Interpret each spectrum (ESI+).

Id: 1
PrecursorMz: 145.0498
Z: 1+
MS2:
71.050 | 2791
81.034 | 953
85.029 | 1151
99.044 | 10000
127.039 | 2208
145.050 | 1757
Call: Ion formula C6H9O4+; adduct and structure open. (p = 1.00). tR 132 s.
Peak assignments: 71.050 C4H7O+ (C2H2O3 lost); 81.034 C5H5O+ (CH2O2 + H2O lost); 85.029 C4H5O2+ (C2H4O2 lost); 99.044 C5H7O2+ (CH2O2 lost); 127.039 C6H7O3+ (H2O lost); 145.050 precursor

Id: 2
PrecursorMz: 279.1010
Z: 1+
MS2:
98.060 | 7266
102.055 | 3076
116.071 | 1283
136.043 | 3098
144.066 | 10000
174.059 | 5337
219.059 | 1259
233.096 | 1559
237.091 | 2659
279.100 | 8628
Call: C10H19N2O5S+; most likely C10H18N2O5S as [M+H]+. No structure assigned. Likely class: Carboxylic acids and derivatives. (p = 0.98). tR 134 s.
Peak assignments: 98.060 C5H8NO+; 102.055 C4H8NO2+; 116.071 C5H10NO2+; 136.043 C4H10NO2S+; 144.066 C6H10NO3+; 174.059 C7H12NO2S+; 233.096 C9H17N2O3S+ (CH2O2 lost); 237.091 C8H17N2O4S+ (C2H2O lost); 279.100 precursor
Ranked candidates for C10H18N2O5S [M+H]+: CC(=O)NC(CCSCCC(N)C(=O)O)C(=O)O (in silico): 0.17; other: 0.83

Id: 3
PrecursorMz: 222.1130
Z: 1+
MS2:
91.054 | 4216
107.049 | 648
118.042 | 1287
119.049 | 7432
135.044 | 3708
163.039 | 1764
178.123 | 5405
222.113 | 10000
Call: Ion formula C12H16NO3+; adduct and structure open. (p = 1.00). tR 134 s.
Peak assignments: 91.054 C7H7+; 107.049 C7H7O+; 118.042 C8H6O+•; 119.049 C8H7O+; 135.044 C8H7O2+ (C4H9NO lost); 163.039 C9H7O3+ (C3H9N lost); 178.123 C11H16NO+ (CO2 lost); 222.113 precursor

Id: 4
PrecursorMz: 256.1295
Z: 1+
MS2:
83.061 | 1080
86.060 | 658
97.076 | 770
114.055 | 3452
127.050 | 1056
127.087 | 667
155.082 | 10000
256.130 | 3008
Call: Ion formula C11H18N3O4+; adduct and structure open. Likely class: Carboxylic acids and derivatives. (p = 0.96). tR 135 s.
Peak assignments: 83.061 C4H7N2+; 86.060 C4H8NO+; 97.076 C5H9N2+; 114.055 C5H8NO2+; 127.050 C5H7N2O2+; 127.087 C6H11N2O+; 155.082 C7H11N2O2+; 256.130 precursor

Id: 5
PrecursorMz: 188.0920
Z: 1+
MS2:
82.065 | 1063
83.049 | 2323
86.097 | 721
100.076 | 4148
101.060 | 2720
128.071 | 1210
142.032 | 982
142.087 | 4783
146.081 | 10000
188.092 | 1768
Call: C8H14NO4+; most likely C8H13NO4 as [M+H]+. No structure assigned. (p = 0.93). tR 135 s.
Peak assignments: 82.065 C5H8N+; 83.049 C5H7O+; 86.097 C5H12N+; 100.076 C5H10NO+ (C3H4O3 lost); 101.060 C5H9O2+ (C3H5NO2 lost); 128.071 C6H10NO2+ (C2H4O2 lost); 142.087 C7H12NO2+ (CH2O2 lost); 146.081 C6H12NO3+ (C2H2O lost); 188.092 precursor
Ranked candidates for C8H13NO4 [M+H]+: 5-(acetamidomethyl)oxolane-2-carboxylic acid, CC(=O)NCC1CCC(C(=O)O)O1: 0.09; 6-acetamido-2-oxohexanoic acid, CC(=O)NCCCCC(=O)C(=O)O: 0.04; other: 0.87

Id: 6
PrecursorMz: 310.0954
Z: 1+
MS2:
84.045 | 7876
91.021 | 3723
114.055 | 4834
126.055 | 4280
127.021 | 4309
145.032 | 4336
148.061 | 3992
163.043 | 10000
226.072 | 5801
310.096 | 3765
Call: Ion formula probably C11H20NO7S+. (p = 0.59). tR 136 s.
Peak assignments: 84.045 C4H6NO+; 91.021 C3H7OS+; 114.055 C5H8NO2+; 126.055 C6H8NO2+; 127.021 C6H7OS+; 145.032 C6H9O2S+; 148.061 C5H10NO4+; 163.043 C6H11O3S+; 226.072 C10H12NO5+ (CH8O2S lost); 310.096 precursor

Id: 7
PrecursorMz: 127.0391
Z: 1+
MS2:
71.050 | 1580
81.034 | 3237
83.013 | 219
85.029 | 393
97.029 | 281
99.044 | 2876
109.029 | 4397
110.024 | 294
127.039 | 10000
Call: Ion formula C6H7O3+; adduct and structure open. (p = 1.00). tR 136 s.
Peak assignments: 71.050 C4H7O+ (C2O2 lost); 81.034 C5H5O+ (CH2O2 lost); 83.013 C4H3O2+ (C2H4O lost); 85.029 C4H5O2+ (C2H2O lost); 97.029 C5H5O2+ (CH2O lost); 99.044 C5H7O2+ (CO lost); 109.029 C6H5O2+ (H2O lost); 127.039 precursor

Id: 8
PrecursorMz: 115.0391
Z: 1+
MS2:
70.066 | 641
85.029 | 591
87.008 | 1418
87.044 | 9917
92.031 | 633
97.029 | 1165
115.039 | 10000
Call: Ion formula C5H7O3+; adduct and structure open. (p = 1.00). tR 139 s.
Peak assignments: 85.029 C4H5O2+ (CH2O lost); 87.008 C3H3O3+ (C2H4 lost); 87.044 C4H7O2+ (CO lost); 97.029 C5H5O2+ (H2O lost); 115.039 precursor

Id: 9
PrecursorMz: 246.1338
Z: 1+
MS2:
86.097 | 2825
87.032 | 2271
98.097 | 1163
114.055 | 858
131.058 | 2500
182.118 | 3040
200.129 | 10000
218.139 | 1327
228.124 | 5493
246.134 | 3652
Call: Ion formula C11H20NO5+; adduct and structure open. Likely class: Carboxylic acids and derivatives. (p = 1.00). tR 140 s.
Peak assignments: 86.097 C5H12N+; 98.097 C6H12N+; 114.055 C5H8NO2+; 182.118 C10H16NO2+ (CH2O2 + H2O lost); 200.129 C10H18NO3+ (CH2O2 lost); 218.139 C10H20NO4+ (CO lost); 228.124 C11H18NO4+ (H2O lost); 246.134 precursor

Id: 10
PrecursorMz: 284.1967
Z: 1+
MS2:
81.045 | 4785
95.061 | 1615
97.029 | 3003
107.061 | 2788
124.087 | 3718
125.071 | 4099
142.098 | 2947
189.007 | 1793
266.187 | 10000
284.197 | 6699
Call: C14H26N3O3+; most likely C14H25N3O3 as [M+H]+. No structure assigned. (p = 0.94). tR 140 s.
Peak assignments: 81.045 C4H5N2+; 95.061 C5H7N2+; 97.029 C5H5O2+; 107.061 C6H7N2+; 124.087 C6H10N3+; 125.071 C6H9N2O+; 142.098 C6H12N3O+; 266.187 C14H24N3O2+ (H2O lost); 284.197 precursor
Ranked candidates for C14H25N3O3 [M+H]+: CCCCCC(O)CC(=O)NC(CO)Cc1cnc[nH]1 (in silico): 0.07; CCC(O)CCCCC(=O)NC(CO)Cc1cnc[nH]1 (in silico): 0.03; O=C(CCCCCCCO)NC(CO)Cc1cnc[nH]1 (in silico): 0.03; other: 0.87

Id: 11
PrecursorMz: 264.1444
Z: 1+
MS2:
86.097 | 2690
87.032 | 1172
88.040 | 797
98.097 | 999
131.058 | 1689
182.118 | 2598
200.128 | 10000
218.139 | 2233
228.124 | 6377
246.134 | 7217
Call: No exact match. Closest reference: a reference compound, CC(C)CC(NC(C=O)C(O)C(O)C(O)CO)C(=O)O ([M+H]+ 294.1547), shifted by -30.0106 (-CH2O). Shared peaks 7, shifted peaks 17. That gives C11H21NO6 ([M+H]+). The scaffold is a hypothesis. tR 142 s.
Peak assignments: 86.097 C5H12N+; 88.040 C3H6NO2+; 98.097 C6H12N+; 182.118 C10H16NO2+ (CH6O4 lost); 200.128 C10H18NO3+ (CH2O2 + H2O lost); 218.139 C10H20NO4+ (CH2O2 lost); 228.124 C11H18NO4+ (2 H2O lost); 246.134 C11H20NO5+ (H2O lost)

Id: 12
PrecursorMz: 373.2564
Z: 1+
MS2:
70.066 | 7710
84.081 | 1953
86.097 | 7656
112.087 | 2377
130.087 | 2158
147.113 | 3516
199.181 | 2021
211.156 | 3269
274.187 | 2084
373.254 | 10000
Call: Unassigned. tR 143 s.

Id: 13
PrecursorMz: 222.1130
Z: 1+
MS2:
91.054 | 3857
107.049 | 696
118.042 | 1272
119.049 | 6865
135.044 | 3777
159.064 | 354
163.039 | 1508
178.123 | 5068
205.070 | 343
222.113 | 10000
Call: Ion formula C12H16NO3+; adduct and structure open. (p = 1.00). tR 144 s.
Peak assignments: 91.054 C7H7+; 107.049 C7H7O+; 118.042 C8H6O+•; 119.049 C8H7O+; 135.044 C8H7O2+ (C4H9NO lost); 163.039 C9H7O3+ (C3H9N lost); 178.123 C11H16NO+ (CO2 lost); 222.113 precursor

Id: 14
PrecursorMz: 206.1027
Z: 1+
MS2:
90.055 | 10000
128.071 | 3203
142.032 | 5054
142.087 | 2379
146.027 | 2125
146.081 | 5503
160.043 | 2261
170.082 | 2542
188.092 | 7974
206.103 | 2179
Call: C8H16NO5+; most likely C8H15NO5 as [M+H]+. No structure assigned. (p = 0.98). tR 144 s.
Peak assignments: 90.055 C3H8NO2+; 128.071 C6H10NO2+ (C2H6O3 lost); 142.087 C7H12NO2+ (CH2O2 + H2O lost); 146.081 C6H12NO3+ (C2H4O2 lost); 170.082 C8H12NO3+ (2 H2O lost); 188.092 C8H14NO4+ (H2O lost); 206.103 precursor
Ranked candidates for C8H15NO5 [M+H]+: 3-[(2,3-dihydroxy-3-methylbutanoyl)amino]propanoic acid, CC(C)(O)C(O)C(=O)NCCC(=O)O: 0.23; other: 0.77

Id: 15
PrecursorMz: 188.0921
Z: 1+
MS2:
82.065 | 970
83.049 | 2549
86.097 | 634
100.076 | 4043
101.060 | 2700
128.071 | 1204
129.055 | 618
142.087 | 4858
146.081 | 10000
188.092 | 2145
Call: Ion formula C8H14NO4+; adduct and structure open. (p = 1.00). tR 144 s.
Peak assignments: 82.065 C5H8N+; 83.049 C5H7O+; 86.097 C5H12N+; 100.076 C5H10NO+ (C3H4O3 lost); 101.060 C5H9O2+ (C3H5NO2 lost); 128.071 C6H10NO2+ (C2H4O2 lost); 129.055 C6H9O3+ (C2H5NO lost); 142.087 C7H12NO2+ (CH2O2 lost); 146.081 C6H12NO3+ (C2H2O lost); 188.092 precursor

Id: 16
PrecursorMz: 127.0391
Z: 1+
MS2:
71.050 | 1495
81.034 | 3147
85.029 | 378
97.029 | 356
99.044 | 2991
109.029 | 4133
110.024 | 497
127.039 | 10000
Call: Ion formula C6H7O3+; adduct and structure open. (p = 1.00). tR 145 s.
Peak assignments: 71.050 C4H7O+ (C2O2 lost); 81.034 C5H5O+ (CH2O2 lost); 85.029 C4H5O2+ (C2H2O lost); 97.029 C5H5O2+ (CH2O lost); 99.044 C5H7O2+ (CO lost); 109.029 C6H5O2+ (H2O lost); 127.039 precursor

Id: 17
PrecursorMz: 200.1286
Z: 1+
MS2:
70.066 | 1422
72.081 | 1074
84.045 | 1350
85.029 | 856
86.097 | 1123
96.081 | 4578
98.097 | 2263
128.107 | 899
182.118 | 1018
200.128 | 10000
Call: Ion formula C10H18NO3+; adduct and structure open. (p = 1.00). tR 147 s.
Peak assignments: 70.066 C4H8N+; 72.081 C4H10N+; 84.045 C4H6NO+; 85.029 C4H5O2+; 86.097 C5H12N+; 96.081 C6H10N+; 98.097 C6H12N+; 128.107 C7H14NO+ (C3H4O2 lost); 182.118 C10H16NO2+ (H2O lost); 200.128 precursor

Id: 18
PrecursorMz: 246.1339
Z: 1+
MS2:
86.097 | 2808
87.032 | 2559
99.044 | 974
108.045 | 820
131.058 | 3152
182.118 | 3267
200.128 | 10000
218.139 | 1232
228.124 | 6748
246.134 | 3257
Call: Ion formula C11H20NO5+; adduct and structure open. Likely class: Carboxylic acids and derivatives. (p = 1.00). tR 149 s.
Peak assignments: 86.097 C5H12N+; 99.044 C5H7O2+; 108.045 C6H6NO+; 182.118 C10H16NO2+ (CH2O2 + H2O lost); 200.128 C10H18NO3+ (CH2O2 lost); 218.139 C10H20NO4+ (CO lost); 228.124 C11H18NO4+ (H2O lost); 246.134 precursor

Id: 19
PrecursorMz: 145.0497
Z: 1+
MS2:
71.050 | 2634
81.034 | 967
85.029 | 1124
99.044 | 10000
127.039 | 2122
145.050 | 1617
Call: Ion formula C6H9O4+; adduct and structure open. (p = 1.00). tR 150 s.
Peak assignments: 71.050 C4H7O+ (C2H2O3 lost); 81.034 C5H5O+ (CH2O2 + H2O lost); 85.029 C4H5O2+ (C2H4O2 lost); 99.044 C5H7O2+ (CH2O2 lost); 127.039 C6H7O3+ (H2O lost); 145.050 precursor

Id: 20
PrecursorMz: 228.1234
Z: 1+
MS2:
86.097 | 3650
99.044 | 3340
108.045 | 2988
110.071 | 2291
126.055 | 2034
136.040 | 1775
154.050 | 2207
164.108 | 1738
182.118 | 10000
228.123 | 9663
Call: Ion formula C11H18NO4+; adduct and structure open. (p = 1.00). tR 150 s.
Peak assignments: 86.097 C5H12N+; 99.044 C5H7O2+; 108.045 C6H6NO+; 126.055 C6H8NO2+; 154.050 C7H8NO3+ (C4H10O lost); 164.108 C10H14NO+ (CH2O2 + H2O lost); 182.118 C10H16NO2+ (CH2O2 lost); 228.123 precursor

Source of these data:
Species: Solanum lycopersicum
Mass spectrometer: Q Exactive
Study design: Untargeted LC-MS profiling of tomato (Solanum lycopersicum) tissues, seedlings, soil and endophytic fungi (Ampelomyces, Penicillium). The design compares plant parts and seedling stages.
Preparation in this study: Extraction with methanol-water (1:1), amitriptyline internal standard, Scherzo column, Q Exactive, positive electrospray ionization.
Material: Locular Tissue
Extract: methanol-water (1:1)
Method: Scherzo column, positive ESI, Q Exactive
Data set: Tomato Endophyte Positive Mode
Accession: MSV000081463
